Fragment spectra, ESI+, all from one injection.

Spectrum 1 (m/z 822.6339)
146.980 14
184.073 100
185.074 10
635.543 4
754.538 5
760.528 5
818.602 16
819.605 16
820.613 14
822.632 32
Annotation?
Ion C48H89NO7P+, likely [M+H]+ of C48H88NO7P; structure open. Likely class: Glycerophospholipids. RT = 10.5 min.
Peaks: 822.632 C48H89NO7P+ precursor; 635.543 C36H76O6P+

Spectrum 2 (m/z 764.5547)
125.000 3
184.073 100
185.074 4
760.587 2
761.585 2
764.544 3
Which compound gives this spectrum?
[M+H]+ of PC O-36:6, C44H78NO7P (rule-based lipid annotation). Sum composition; the individual chains are not resolved. RT = 10.5 min

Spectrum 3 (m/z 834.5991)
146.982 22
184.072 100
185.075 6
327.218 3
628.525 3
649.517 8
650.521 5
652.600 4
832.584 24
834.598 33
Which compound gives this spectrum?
[M+H]+ of PC 40:6, C48H84NO8P. RT = 10.6 min.
Peaks: 834.598 C48H85NO8P+ precursor; 650.521 C39H73NO4P+

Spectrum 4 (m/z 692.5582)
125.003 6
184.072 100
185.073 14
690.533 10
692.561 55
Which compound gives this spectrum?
Ion C38H79NO7P+, likely [M+H]+ of C38H78NO7P; structure open. Likely class: Glycerophospholipids. RT = 10.8 min

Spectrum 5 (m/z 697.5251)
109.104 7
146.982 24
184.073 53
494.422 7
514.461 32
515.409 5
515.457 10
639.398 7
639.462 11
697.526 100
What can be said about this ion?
The ion is C37H75N2NaO6P+. RT = 11.2 min

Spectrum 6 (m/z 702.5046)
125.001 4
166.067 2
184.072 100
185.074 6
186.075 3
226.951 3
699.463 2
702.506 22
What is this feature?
[M+H]+ of PC 30:2, C38H72NO8P (rule-based lipid annotation). RT = 11.4 min

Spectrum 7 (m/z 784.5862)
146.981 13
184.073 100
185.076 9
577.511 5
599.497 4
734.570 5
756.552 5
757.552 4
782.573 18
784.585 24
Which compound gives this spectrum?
Ion C44H83NO8P+, likely [M+H]+ of C44H82NO8P; structure open. Likely class: Glycerophospholipids. RT = 11.5 min.
Peaks: 784.585 C44H83NO8P+ precursor; 756.552 C42H79NO8P+ loss of C2H4; 734.570 C40H81NO8P+ loss of C4H2

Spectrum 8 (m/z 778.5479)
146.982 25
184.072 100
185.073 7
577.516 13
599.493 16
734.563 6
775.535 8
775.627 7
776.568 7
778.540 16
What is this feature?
No annotation. RT = 11.7 min

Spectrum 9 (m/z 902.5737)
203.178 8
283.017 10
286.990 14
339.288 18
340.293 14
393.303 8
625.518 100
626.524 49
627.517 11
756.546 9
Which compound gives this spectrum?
The ion is C47H85NO13P+. Likely class: Glycerophospholipids. RT = 11.9 min.
Peaks: 339.288 C21H39O3+; 203.178 C15H23+

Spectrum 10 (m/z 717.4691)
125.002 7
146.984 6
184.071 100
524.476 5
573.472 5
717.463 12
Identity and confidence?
No confident match or formula. RT = 12.3 min

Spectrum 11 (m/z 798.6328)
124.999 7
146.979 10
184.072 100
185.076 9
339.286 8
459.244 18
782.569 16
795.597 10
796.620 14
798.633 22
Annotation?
Ion C46H89NO7P+, likely [M+H]+ of C46H88NO7P; structure open. Likely class: Glycerophospholipids. RT = 12.8 min.
Peaks: 798.633 C46H89NO7P+ precursor; 339.286 C21H39O3+

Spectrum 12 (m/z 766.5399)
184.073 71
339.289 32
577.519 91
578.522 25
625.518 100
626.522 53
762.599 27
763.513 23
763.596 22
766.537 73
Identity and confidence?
The ion is C43H77NO8P+. Likely class: Glycerophospholipids. RT = 13.6 min.
Peaks: 766.537 C43H77NO8P+ precursor; 626.522 C37H73NO4P+; 625.518 C41H69O4+; 577.519 C37H69O4+; 339.289 C21H39O3+

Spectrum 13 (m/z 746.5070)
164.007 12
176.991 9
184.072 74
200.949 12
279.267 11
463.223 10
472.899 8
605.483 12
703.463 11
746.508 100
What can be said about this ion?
The ion is C41H74NNaO7P+. Likely class: Glycerophospholipids. This ion alone may not settle the call. RT = 14.2 min.
Peaks: 746.508 C41H74NNaO7P+ precursor; 703.463 C39H69NaO7P+ loss of C2H5N; 463.223 C23H37NaO6P+; 176.991 C3H7NaO5P+; 164.007 C2H8NNaO4P+

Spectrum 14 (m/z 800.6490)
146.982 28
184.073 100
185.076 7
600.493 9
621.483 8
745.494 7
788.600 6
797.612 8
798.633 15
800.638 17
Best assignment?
Ion C46H91NO7P+, likely [M+H]+ of C46H90NO7P; structure open. Likely class: Glycerophospholipids. RT = 15.5 min.
Peaks: 621.483 C34H70O7P+

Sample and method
Species: Homo sapiens
Mass spectrometer: maXis
Clinical group: cystic fibrosis
Material: lung tissue
Extract: ethyl acetate:methanol:water 2:2:1
Study: Cystic Fibrosis Human lung tissue
Tags: cystic fibrosis, human tissue, lung
